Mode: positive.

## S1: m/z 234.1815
58.0659 0.04 (C3H8N+ loss of C7H16N2O3); 72.0815 1.00 (C4H10N+ loss of C6H14N2O3); 73.0848 0.06; 84.0814 0.07 (C5H10N+ loss of C5H14N2O3); 84.9604 0.08; 118.0501 0.05 (C4H8NO3+ loss of C6H16N2); 146.0815 0.62 (C6H12NO3+ loss of C4H12N2); 147.0844 0.04; 160.0973 0.06 (C7H14NO3+ loss of C3H10N2); 163.1081 0.09 (C6H15N2O3+ loss of C4H9N); 216.0872 0.06; 216.1235 0.06; 217.1550 0.37 (C10H21N2O3+ loss of NH3); 218.1585 0.07; 234.1816 0.74 (C10H24N3O3+ precursor)
Call: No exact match. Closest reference: N1-Acetylspermidine, CC(=O)NCCCNCCCCN ([M+H]+ 188.1757), shifted by +46.0055 (+CH2O2). Ion C10H24N3O3+, neutral C10H23N3O3. The link is tentative. RT 37 s.

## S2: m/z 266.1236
86.0608 0.12 (C4H8NO+ loss of C6H12O6); 87.0448 0.21 (C4H7O2+ loss of C6H13NO5); 97.0291 0.09 (C5H5O2+ loss of C5H15NO5); 98.0607 0.30 (C5H8NO+ loss of C5H12O6); 104.0712 0.05 (C4H10NO2+ loss of C6H10O5); 104.1076 0.07 (C5H14NO+ loss of C5H6O6); 116.0711 0.20 (C5H10NO2+ loss of C5H10O5); 128.0710 0.07 (C6H10NO2+ loss of C4H10O5); 182.0816 0.11 (C9H12NO3+ loss of CH8O4); 194.0819 0.05 (C10H12NO3+ loss of H8O4); 212.0924 0.04 (C10H14NO4+ loss of 3 H2O); 230.1028 0.23 (C10H16NO5+ loss of 2 H2O); 248.1134 1.00 (C10H18NO6+ loss of H2O); 249.1168 0.15; 266.1241 0.28 (C10H20NO7+ precursor)
Call: C10H20NO7+; most likely C10H19NO7 as [M+H]+. No structure assigned. Likely class: Carboxylic acids and derivatives. RT 40 s.
Ranked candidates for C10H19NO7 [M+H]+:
- 27% 1-[(3-carboxypropyl)amino]-1-deoxy-fructofuranose, O=C(O)CCCNCC1(O)OC(CO)C(O)C1O
- 9% O=C(O)CCCNCC1(O)OCC(O)C(O)C1O
- 6% O=C(O)CCCNC1C(O)OC(CO)C(O)C1O
- 4% O=C(O)CCCNCC(=O)C(O)C(O)C(O)CO
- 3% O=C(O)CCCNCC1OC(O)(CO)C(O)C1O
- 51% not listed

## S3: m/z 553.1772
69.0343 0.27 (C4H5O+); 81.0342 0.39 (C5H5O+); 83.0134 0.05 (C4H3O2+); 85.0291 0.69 (C4H5O2+); 97.0291 0.32 (C5H5O2+); 99.0446 0.20 (C5H7O2+); 109.0290 0.48 (C6H5O2+); 127.0394 0.60 (C6H7O3+); 145.0497 0.12 (C6H9O4+); 187.0604 1.00 (C8H11O5+); 188.0639 0.05; 205.0713 0.26 (C8H13O6+); 215.0549 0.09; 271.0825 0.10 (C12H15O7+); 349.1125 0.08; 373.1133 0.08; 391.1240 0.10 (C16H23O11+ loss of C6H10O5); 553.1757 0.16 (C22H33O16+ precursor)
Call: Ion formula C22H33O16+; adduct and structure open. RT 32 s.

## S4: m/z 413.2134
70.0659 0.12 (C4H8N+); 72.0815 0.32 (C4H10N+); 84.0815 0.30 (C5H10N+); 85.0290 0.04 (C4H5O2+); 114.0918 0.08 (C6H12NO+); 144.1024 0.05 (C7H14NO2+); 150.0917 0.04 (C9H12NO+); 154.0866 0.04 (C8H12NO2+); 156.1024 0.04 (C8H14NO2+); 198.1129 0.28 (C10H16NO3+); 199.1165 0.04; 216.1235 0.88 (C10H18NO4+ loss of C6H15NO6); 217.1270 0.12; 234.1341 0.25 (C10H20NO5+ loss of C6H13NO5); 235.1373 0.04; 360.1658 0.04 (C16H26NO8+ loss of 2 H2O + NH3); 377.1925 0.06 (C16H29N2O8+ loss of 2 H2O); 395.2032 0.07 (C16H31N2O9+ loss of H2O); 413.2139 1.00 (C16H33N2O10+ precursor)
Call: C16H33N2O10+; most likely C16H32N2O10 as [M+H]+. No structure assigned. Likely class: Organooxygen compounds. RT 33 s.

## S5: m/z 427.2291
69.0343 0.07 (C4H5O+); 81.0342 0.16 (C5H5O+); 84.0815 0.70 (C5H10N+); 85.0291 0.20 (C4H5O2+); 85.0848 0.04; 86.0972 0.44 (C5H12N+); 97.0292 0.05 (C5H5O2+); 98.0971 0.10 (C6H12N+); 103.1236 0.14 (C5H15N2+); 111.0445 0.06 (C6H7O2+); 127.0396 0.07 (C6H7O3+); 128.1074 0.03 (C7H14NO+); 164.1073 0.24 (C10H14NO+); 181.1339 0.24 (C10H17N2O+); 194.1181 0.13 (C11H16NO2+); 212.1286 0.14 (C11H18NO3+); 229.1551 0.04 (C11H21N2O3+ loss of C6H14O7); 230.1390 0.10 (C11H20NO4+ loss of C6H15NO6); 246.1340 0.04 (C11H20NO5+ loss of C6H15NO5); 337.0994 0.07; 346.1036 0.05; 348.8734 0.07; 374.1801 0.04; 386.8543 0.11; 391.2087 0.09 (C17H31N2O8+ loss of 2 H2O); 404.8656 0.07; 409.2193 0.12 (C17H33N2O9+ loss of H2O); 427.2296 1.00 (C17H35N2O10+ precursor)
Call: C17H35N2O10+; most likely C17H34N2O10 as [M+H]+. No structure assigned. Likely class: Organooxygen compounds. RT 35 s.

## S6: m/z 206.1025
56.0504 0.07 (C3H6N+ loss of C5H10O5); 62.0609 0.12 (C2H8NO+ loss of C6H8O4); 69.0345 0.09 (C4H5O+ loss of C4H11NO4); 72.0816 0.33 (C4H10N+ loss of C4H6O5); 74.0608 0.49 (C3H8NO+ loss of C5H8O4); 84.0451 0.13 (C4H6NO+ loss of C4H10O4); 85.0291 0.11 (C4H5O2+ loss of C4H11NO3); 86.0608 0.66 (C4H8NO+ loss of C4H8O4); 96.0813 0.09 (C6H10N+ loss of C2H6O5); 97.0291 0.25 (C5H5O2+ loss of C3H11NO3); 98.0607 0.15 (C5H8NO+ loss of C3H8O4); 103.0395 0.07 (C4H7O3+ loss of C4H9NO2); 110.0607 0.06 (C6H8NO+ loss of C2H8O4); 116.0710 0.07 (C5H10NO2+ loss of C3H6O3); 124.0762 0.14 (C7H10NO+ loss of CH6O4); 126.0553 0.08 (C6H8NO2+ loss of C2H8O3); 127.0394 0.07 (C6H7O3+ loss of C2H9NO2); 128.0712 0.22 (C6H10NO2+ loss of C2H6O3); 135.0920 0.25; 140.0708 0.08 (C7H10NO2+ loss of CH6O3); 142.0865 0.14 (C7H12NO2+ loss of CH2O2 + H2O); 146.0815 0.08 (C6H12NO3+ loss of C2H4O2); 158.0816 0.18 (C7H12NO3+ loss of CH4O2); 160.0975 0.10 (C7H14NO3+ loss of CH2O2); 170.0816 0.18 (C8H12NO3+ loss of 2 H2O); 188.0922 0.68 (C8H14NO4+ loss of H2O); 189.0954 0.08; 206.1038 1.00 (C8H16NO5+ precursor)
Call: Ion formula C8H16NO5+; adduct and structure open. Likely class: Organooxygen compounds. RT 40 s.

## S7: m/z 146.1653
58.0660 0.05 (C3H8N+ loss of C4H12N2); 72.0815 1.00 (C4H10N+ loss of C3H10N2); 73.0849 0.08; 75.0924 0.08 (C3H11N2+ loss of C4H9N); 84.0815 0.05; 112.1126 0.25; 129.1391 0.14 (C7H17N2+ loss of NH3); 146.1655 0.14 (C7H20N3+ precursor)
Call: [M+H]+ of spermidine (C7H19N3); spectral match. NCCCCNCCCN. Belongs to Organonitrogen compounds. RT 31 s.

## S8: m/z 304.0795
70.0656 0.02 (C4H8N+); 84.0812 0.02 (C5H10N+); 85.0291 0.02 (C4H5O2+); 126.0916 0.02 (C7H12NO+ loss of C3H7KO6); 142.1230 0.07 (C8H16NO+ loss of C2H3KO6); 154.0864 0.01 (C8H12NO2+ loss of C2H7KO5); 160.9577 0.01; 162.0763 0.06 (C6H12NO4+ loss of C4H7KO3); 184.0380 0.03 (C6H11KNO3+ loss of C4H8O4); 210.1125 0.06; 286.0681 0.01; 287.1626 0.02; 304.0797 1.00 (C10H19KNO7+ precursor)
Call: C10H19KNO7+; most likely C10H19NO7 as [M+K]+. No structure assigned. Likely class: Carboxylic acids and derivatives. Another ion of the same compound would help confirm this. RT 40 s.

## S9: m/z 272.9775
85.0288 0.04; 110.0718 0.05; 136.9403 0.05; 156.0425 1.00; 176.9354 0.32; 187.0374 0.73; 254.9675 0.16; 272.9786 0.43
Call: Unknown. RT 39 s.

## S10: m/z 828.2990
61.0294 0.06 (C2H5O2+); 69.0343 0.11 (C4H5O+); 73.0292 0.04 (C3H5O2+); 85.0291 0.89 (C4H5O2+); 87.0448 0.05 (C4H7O2+); 91.0397 0.12 (C3H7O3+); 97.0290 0.11 (C5H5O2+); 109.0292 0.04 (C6H5O2+); 127.0394 0.41 (C6H7O3+); 145.0499 0.51 (C6H9O4+); 163.0604 1.00 (C6H11O5+); 325.1136 0.75 (C12H21O10+); 326.1172 0.06; 487.1667 0.09 (C18H31O15+)
Call: C30H54NO25+; most likely C30H50O25 as [M+NH4]+. No structure assigned. RT 31 s.

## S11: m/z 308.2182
58.0660 0.06 (C3H8N+); 70.0659 0.05 (C4H8N+); 72.0816 0.27 (C4H10N+); 84.0814 0.33 (C5H10N+); 98.0970 0.07 (C6H12N+); 112.1126 0.50 (C7H14N+ loss of C6H16N2O5); 113.1158 0.04; 114.0917 0.05 (C6H12NO+ loss of C7H18N2O4); 115.1233 0.02 (C6H15N2+ loss of C7H15NO5); 129.1390 0.33 (C7H17N2+ loss of C6H13NO5); 144.1022 0.02 (C7H14NO2+ loss of C6H16N2O3); 146.1655 0.04 (C7H20N3+ loss of C6H10O5); 158.0816 0.02 (C7H12NO3+ loss of C6H18N2O2); 176.0922 0.04 (C7H14NO4+ loss of C6H16N2O); 185.1288 0.06; 198.1129 0.07 (C10H16NO3+ loss of C3H14N2O2); 204.1234 0.02 (C9H18NO4+ loss of C4H12N2O); 216.1234 0.25 (C10H18NO4+ loss of C3H12N2O); 217.1266 0.03; 221.1497 0.03 (C9H21N2O4+ loss of C4H9NO); 234.1340 0.11 (C10H20NO5+ loss of C3H10N2); 239.1606 0.02 (C9H23N2O5+ loss of C4H7N); 272.1972 0.06 (C13H26N3O3+ loss of 2 H2O); 290.2081 0.06 (C13H28N3O4+ loss of H2O); 308.2184 1.00 (C13H30N3O5+ precursor)
Call: C13H30N3O5+; most likely C13H29N3O5 as [M+H]+. No structure assigned. Likely class: Organooxygen compounds. RT 31 s.

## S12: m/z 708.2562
61.0292 0.04 (C2H5O2+); 69.0343 0.17 (C4H5O+); 81.0343 0.12 (C5H5O+); 85.0291 0.62 (C4H5O2+); 91.0393 0.05 (C3H7O3+); 97.0291 0.20 (C5H5O2+); 99.0448 0.09 (C5H7O2+); 109.0289 0.35 (C6H5O2+); 127.0395 0.38 (C6H7O3+); 145.0498 0.22 (C6H9O4+); 163.0604 0.29 (C6H11O5+); 187.0606 1.00 (C8H11O5+); 188.0645 0.06; 205.0712 0.73 (C8H13O6+); 206.0752 0.06; 325.1125 0.10; 331.1037 0.05 (C14H19O9+); 349.1138 0.19 (C14H21O10+); 367.1258 0.06 (C14H23O11+); 511.1642 0.05
Call: C26H46NO21+; most likely C26H42O21 as [M+NH4]+. No structure assigned. Likely class: Organooxygen compounds. RT 30 s.

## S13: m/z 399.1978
58.0660 0.03 (C3H8N+); 68.0503 0.03 (C4H6N+); 69.0343 0.03 (C4H5O+); 70.0659 0.04 (C4H8N+); 74.0608 0.03 (C3H8NO+); 81.0342 0.09 (C5H5O+); 85.0292 0.05 (C4H5O2+); 86.0607 0.03 (C4H8NO+); 95.0610 0.04 (C5H7N2+); 97.0292 0.03 (C5H5O2+); 99.0925 0.06 (C5H11N2+); 110.0606 0.08 (C6H8NO+); 140.0707 0.04 (C7H10NO2+); 154.0868 0.03 (C8H12NO2+); 158.0815 0.13 (C7H12NO3+); 174.0765 0.05 (C7H12NO4+); 176.0921 0.40 (C7H14NO4+); 177.0955 0.04; 188.0922 0.28 (C8H14NO4+); 190.1076 0.03 (C8H16NO4+); 202.1077 0.08 (C9H16NO4+ loss of C6H15NO6); 206.1031 0.05 (C8H16NO5+ loss of C7H15NO5); 219.1339 0.03 (C9H19N2O4+ loss of C6H12O6); 327.1565 0.03 (C15H23N2O6+ loss of H8O4); 363.1766 0.05; 381.1876 0.16 (C15H29N2O9+ loss of H2O); 382.1919 0.04; 399.1980 1.00 (C15H31N2O10+ precursor)
Call: Ion C15H31N2O10+; neutral C15H30N2O10, RDBE 2; structure open. RT 35 s.

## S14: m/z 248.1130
69.0343 0.07 (C4H5O+ loss of C6H13NO5); 70.0660 0.06 (C4H8N+ loss of C6H10O6); 85.0292 0.03 (C4H5O2+ loss of C6H13NO4); 86.0607 0.17 (C4H8NO+ loss of C6H10O5); 87.0447 0.33 (C4H7O2+ loss of C6H11NO4); 96.0450 0.03 (C5H6NO+ loss of C5H12O5); 97.0291 0.18 (C5H5O2+ loss of C5H13NO4); 98.0607 0.43 (C5H8NO+ loss of C5H10O5); 104.0713 0.06 (C4H10NO2+ loss of C6H8O4); 104.1077 0.05 (C5H14NO+ loss of C5H4O5); 105.1109 0.02; 109.0290 0.04 (C6H5O2+ loss of C4H13NO4); 116.0711 0.16 (C5H10NO2+ loss of C5H8O4); 118.0868 0.03 (C5H12NO2+ loss of C5H6O4); 126.0554 0.03 (C6H8NO2+ loss of C4H10O4); 127.0397 0.04 (C6H7O3+ loss of C4H11NO3); 128.0711 0.10 (C6H10NO2+ loss of C4H8O4); 144.0661 0.03 (C6H10NO3+ loss of C4H8O3); 146.0819 0.03 (C6H12NO3+ loss of C4H6O3); 147.0139 0.06; 164.0710 0.04 (C9H10NO2+ loss of CH8O4); 173.0298 0.04; 182.0818 0.15 (C9H12NO3+ loss of CH6O3); 194.0814 0.05 (C10H12NO3+ loss of 3 H2O); 212.0923 0.06 (C10H14NO4+ loss of 2 H2O); 230.1028 0.31 (C10H16NO5+ loss of H2O); 231.1063 0.05; 248.1135 1.00 (C10H18NO6+ precursor)
Call: Ion formula C10H18NO6+; adduct and structure open. Likely class: Carboxylic acids and derivatives. RT 40 s.

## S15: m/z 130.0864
70.0659 0.41 (C4H8N+ loss of C2H4O2); 84.0815 1.00 (C5H10N+ loss of CH2O2); 85.0847 0.10; 112.0875 0.07; 130.0868 0.34 (C6H12NO2+ precursor)
Call: C6H12NO2+; most likely C6H11NO2 as [M+H]+. No structure assigned. Likely class: Carboxylic acids and derivatives. RT 43 s.
Ranked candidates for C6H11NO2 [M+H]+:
- 15% Pipecolic acid, O=C(O)C1CCCCN1
- 85% not listed

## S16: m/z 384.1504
69.0343 0.21 (C4H5O+); 81.0343 0.13 (C5H5O+); 85.0291 0.31 (C4H5O2+); 97.0290 0.16 (C5H5O2+); 99.0445 0.11 (C5H7O2+); 109.0290 0.35 (C6H5O2+); 127.0394 0.39 (C6H7O3+); 145.0497 0.07 (C6H9O4+); 187.0606 1.00 (C8H11O5+ loss of C6H15NO6); 188.0643 0.11; 205.0713 0.77 (C8H13O6+ loss of C6H13NO5); 206.0739 0.05; 384.1506 0.10 (C14H26NO11+ precursor)
Call: C14H26NO11+; most likely C14H22O11 as [M+NH4]+. No structure assigned. RT 30 s.

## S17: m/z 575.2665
69.0343 0.05 (C4H5O+); 70.0659 0.20 (C4H8N+); 72.0816 0.38 (C4H10N+); 81.0342 0.07 (C5H5O+); 84.0815 0.14 (C5H10N+); 85.0291 0.16 (C4H5O2+); 89.1080 0.05 (C4H13N2+); 97.0292 0.04 (C5H5O2+); 110.0606 0.03 (C6H8NO+); 114.0918 0.03 (C6H12NO+); 127.0393 0.07 (C6H7O3+); 145.0503 0.03 (C6H9O4+); 150.0915 0.12 (C9H12NO+); 154.0864 0.03 (C8H12NO2+); 167.1183 0.06 (C9H15N2O+); 180.1022 0.06 (C10H14NO2+); 198.1129 0.19 (C10H16NO3+); 215.1393 0.06 (C10H19N2O3+); 216.1234 0.23 (C10H18NO4+); 217.1261 0.03; 234.1341 0.06 (C10H20NO5+); 360.1670 0.02; 378.1754 0.04; 522.2175 0.03; 539.2466 0.04 (C22H39N2O13+ loss of 2 H2O); 540.2308 0.04 (C22H38NO14+ loss of H2O + NH3); 557.2573 0.07 (C22H41N2O14+ loss of H2O); 575.2669 1.00 (C22H43N2O15+ precursor)
Call: C22H43N2O15+; most likely C22H42N2O15 as [M+H]+. No structure assigned. RT 34 s.

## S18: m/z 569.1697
185.0427 0.01 (C6H10NaO5+); 203.0531 0.02 (C6H12NaO6+); 227.0536 0.01 (C8H12NaO6+); 347.0964 0.02 (C12H20NaO10+); 365.1061 0.05 (C12H22NaO11+); 366.1105 0.01; 389.1062 0.15 (C14H22NaO11+ loss of C6H12O6); 390.1100 0.03; 407.1166 0.05 (C14H24NaO12+ loss of C6H10O5); 408.1198 0.01; 509.1501 0.02 (C18H30NaO15+ loss of C2H4O2); 551.1570 0.01; 569.1702 1.00 (C20H34NaO17+ precursor)
Call: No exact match. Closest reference: Glycan Lacto-N-triaose, CC(=O)NC1C(OC2C(O)C(CO)OC(OC3C(CO)OC(O)C(O)C3O)C2O)OC(CO)C(O)C1O ([M+Na]+ 568.1848), shifted by +0.9840 (+O -HN). Likely C20H34O17, observed as [M+Na]+. Suggests NH replaced by O (such as amide to acid). Treat the relationship as a lead only. RT 41 s.

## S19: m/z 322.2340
70.0657 0.06 (C4H8N+); 72.0816 0.95 (C4H10N+); 84.0814 0.29 (C5H10N+); 114.0917 0.12 (C6H12NO+); 126.1282 0.54 (C8H16N+ loss of C6H16N2O5); 143.1544 0.11 (C8H19N2+ loss of C6H13NO5); 144.1023 0.32 (C7H14NO2+ loss of C7H18N2O3); 198.1129 0.20; 216.1236 0.46; 234.1344 0.23 (C10H20NO5+ loss of C4H12N2); 322.2339 1.00 (C14H32N3O5+ precursor)
Call: C14H32N3O5+; most likely C14H31N3O5 as [M+H]+. No structure assigned. Likely class: Organooxygen compounds. RT 33 s.
Ranked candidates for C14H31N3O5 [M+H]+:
- 8% NCCCCNCCCCNCC(=O)C(O)C(O)C(O)CO (in silico)
- 3% NCCCCNCCCCNCC1(O)OCC(O)C(O)C1O (in silico)
- 89% not listed

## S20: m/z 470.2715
70.0659 0.06 (C4H8N+); 72.0816 0.10 (C4H10N+); 81.0341 0.02 (C5H5O+); 84.0815 0.51 (C5H10N+); 85.0849 0.02; 98.0970 0.11 (C6H12N+); 112.1125 0.25 (C7H14N+); 114.0920 0.04 (C6H12NO+); 129.1390 0.11 (C7H17N2+); 142.0863 0.02 (C7H12NO2+); 144.1024 0.03 (C7H14NO2+); 176.0923 0.04 (C7H14NO4+); 198.1127 0.08 (C10H16NO3+); 202.1073 0.03 (C9H16NO4+); 216.1235 0.25 (C10H18NO4+); 217.1271 0.02; 221.1501 0.02 (C9H21N2O4+); 232.1184 0.10 (C10H18NO5+); 234.1342 0.11 (C10H20NO5+); 291.1917 0.04 (C13H27N2O5+ loss of C6H13NO5); 378.1769 0.02 (C16H28NO9+ loss of C3H12N2O); 434.2477 0.03; 452.2598 0.04; 470.2718 1.00 (C19H40N3O10+ precursor)
Call: C19H40N3O10+; most likely C19H39N3O10 as [M+H]+. No structure assigned. Likely class: Organooxygen compounds. RT 31 s.
Ranked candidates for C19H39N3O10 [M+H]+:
- 11% O=C(CNCCCCNCCCNCC(=O)C(O)C(O)C(O)CO)C(O)C(O)C(O)CO
- 3% NCCCNCCCCNCC(=O)C(O)C(OC1OC(CO)C(O)C(O)C1O)C(O)CO (in silico)
- 86% not listed

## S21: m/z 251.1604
70.0659 0.06 (C4H8N+ loss of C6H15NO5); 72.0816 1.00 (C4H10N+ loss of C6H13NO5); 73.0848 0.05; 84.0815 0.08 (C5H10N+ loss of C5H13NO5); 198.1129 0.22 (C10H16NO3+ loss of 2 H2O + NH3); 215.1394 0.13 (C10H19N2O3+ loss of 2 H2O); 216.1236 0.27 (C10H18NO4+ loss of H2O + NH3); 217.1269 0.04; 233.1501 0.11 (C10H21N2O4+ loss of H2O); 234.1341 0.07 (C10H20NO5+ loss of NH3); 251.1607 0.47 (C10H23N2O5+ precursor)
Call: C10H23N2O5+; most likely C10H22N2O5 as [M+H]+. No structure assigned. Likely class: Organooxygen compounds. RT 33 s.
Ranked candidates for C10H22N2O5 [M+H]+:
- 5% NCCCCNCC(=O)C(O)C(O)C(O)CO (in silico)
- 4% NCCCCNC1C(O)OC(CO)C(O)C1O (in silico)
- 4% NCCCCNCC1(O)OC(CO)C(O)C1O (in silico)
- 3% NCCCCNC(C=O)C(O)C(O)C(O)CO (in silico)
- 84% not listed

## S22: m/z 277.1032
69.0343 0.12 (C4H5O+); 81.0342 0.11 (C5H5O+ loss of C5H12N2O6); 85.0291 0.22 (C4H5O2+ loss of C6H12N2O5); 87.0559 0.14 (C3H7N2O+ loss of C7H10O6); 88.0399 0.06 (C3H6NO2+ loss of C7H11NO5); 97.0291 0.26 (C5H5O2+ loss of C5H12N2O5); 98.0971 0.09 (C6H12N+ loss of C4H5NO7); 108.0450 0.07 (C6H6NO+ loss of C4H11NO6); 112.0399 0.06 (C5H6NO2+ loss of C5H11NO5); 116.0711 0.21 (C5H10NO2+ loss of C5H7NO5); 116.1074 1.00 (C6H14NO+ loss of C4H3NO6); 122.0604 0.09 (C7H8NO+ loss of C3H9NO6); 127.0394 0.12 (C6H7O3+ loss of C4H10N2O4); 128.0710 0.17 (C6H10NO2+ loss of C4H7NO5); 133.0612 0.08 (C4H9N2O3+ loss of C6H8O4); 134.0451 0.11 (C4H8NO4+ loss of C6H9NO3); 138.0553 0.07 (C7H8NO2+ loss of C3H9NO5); 154.0503 0.09 (C7H8NO3+ loss of C3H9NO4); 166.0502 0.09 (C8H8NO3+ loss of C2H9NO4); 194.0452 0.18 (C9H8NO4+ loss of CH9NO3); 211.0717 0.38 (C9H11N2O4+ loss of CH6O3); 212.0544 0.07; 214.1075 0.10; 232.1183 0.09; 242.1030 0.17; 259.0931 0.30 (C10H15N2O6+ loss of H2O); 260.0750 0.18; 260.1113 0.58
Call: Ion formula C10H17N2O7+; adduct and structure open. RT 41 s.

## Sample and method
Source: Cyrtopodium glutiniferum
Instrument: Q Exactive Plus
Preparation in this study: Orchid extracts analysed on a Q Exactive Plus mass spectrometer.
Study design: Extracts of the orchid Cyrtopodium glutiniferum from the Brazilian Atlantic Forest were profiled by LC-MS for bioprospecting of potentially therapeutic compounds. Runs come from two sample groups, each with three samples injected in triplicate.
Data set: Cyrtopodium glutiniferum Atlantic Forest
